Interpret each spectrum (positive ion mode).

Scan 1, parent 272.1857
95.0844 = 14.4
133.1012 = 18.0
159.1169 = 100.0 C12H15+ (loss of C2H11NO4)
161.0961 = 13.5 C11H13O+ (loss of C3H13NO3)
173.1325 = 20.4 C13H17+ (loss of CH9NO4)
177.0913 = 17.4 C11H13O2+ (loss of C3H13NO2)
177.1273 = 42.4 C12H17O+ (loss of C2H9NO3)
179.1067 = 17.8 C11H15O2+ (loss of C3H11NO2)
195.1018 = 23.6 C11H15O3+ (loss of C3H11NO)
195.1380 = 23.1 C12H19O2+ (loss of C2H7NO2)
197.1172 = 30.2 C11H17O3+ (loss of C3H9NO)
201.1273 = 21.8 C14H17O+ (loss of H9NO3)
219.1044 = 13.2
219.1380 = 66.6 C14H19O2+ (loss of 2 H2O + NH3)
237.1136 = 64.1
237.1501 = 48.1
255.1247 = 42.6
255.1610 = 24.3
Call: Likely formula C14H22O4 ([M+NH4]+, ion C14H26NO4+). Elutes at 5.3 min.

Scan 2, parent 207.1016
91.0542 = 2.2
105.0699 = 8.1 C8H9+ (loss of C4H6O3)
119.0856 = 2.3
123.0804 = 2.2
133.1012 = 60.4
143.0856 = 2.4
147.0804 = 2.4
147.1169 = 4.3
149.0962 = 5.1 C10H13O+ (loss of C2H2O2)
161.0961 = 100.0 C11H13O+ (loss of CH2O2)
165.1273 = 2.1
189.0910 = 3.6
189.1273 = 5.7
207.1016 = 31.2 C12H15O3+ (precursor)
Call: The ion is C12H15O3+. Elutes at 5.3 min.

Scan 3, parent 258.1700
95.0855 = 7.2 C7H11+ (loss of C6H13NO4)
99.0440 = 22.5 C5H7O2+ (loss of C8H17NO2)
99.0804 = 8.0 C6H11O+ (loss of C7H13NO3)
105.0698 = 7.0 C8H9+ (loss of C5H15NO4)
119.0855 = 15.2 C9H11+ (loss of C4H13NO4)
123.0804 = 21.8
141.0909 = 60.2 C8H13O2+ (loss of C5H11NO2)
145.1011 = 15.6 C11H13+ (loss of C2H11NO4)
147.0803 = 41.4 C10H11O+ (loss of C3H13NO3)
159.1168 = 7.7 C12H15+ (loss of CH9NO4)
163.1117 = 22.6 C11H15O+ (loss of C2H9NO3)
165.0910 = 100.0 C10H13O2+ (loss of C3H11NO2)
177.1273 = 8.0 C12H17O+ (loss of CH7NO3)
181.1222 = 12.8 C11H17O2+ (loss of C2H7NO2)
183.1015 = 54.7 C10H15O3+ (loss of C3H9NO)
205.1223 = 43.6 C13H17O2+ (loss of 2 H2O + NH3)
223.1328 = 71.7 C13H19O3+ (loss of H2O + NH3)
241.1435 = 14.3 C13H21O4+ (loss of NH3)
Call: Likely formula C13H20O4 ([M+NH4]+, ion C13H24NO4+). Elutes at 5.3 min.

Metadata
Source given for the study: environmental samples
Acquired on: Q Exactive
Study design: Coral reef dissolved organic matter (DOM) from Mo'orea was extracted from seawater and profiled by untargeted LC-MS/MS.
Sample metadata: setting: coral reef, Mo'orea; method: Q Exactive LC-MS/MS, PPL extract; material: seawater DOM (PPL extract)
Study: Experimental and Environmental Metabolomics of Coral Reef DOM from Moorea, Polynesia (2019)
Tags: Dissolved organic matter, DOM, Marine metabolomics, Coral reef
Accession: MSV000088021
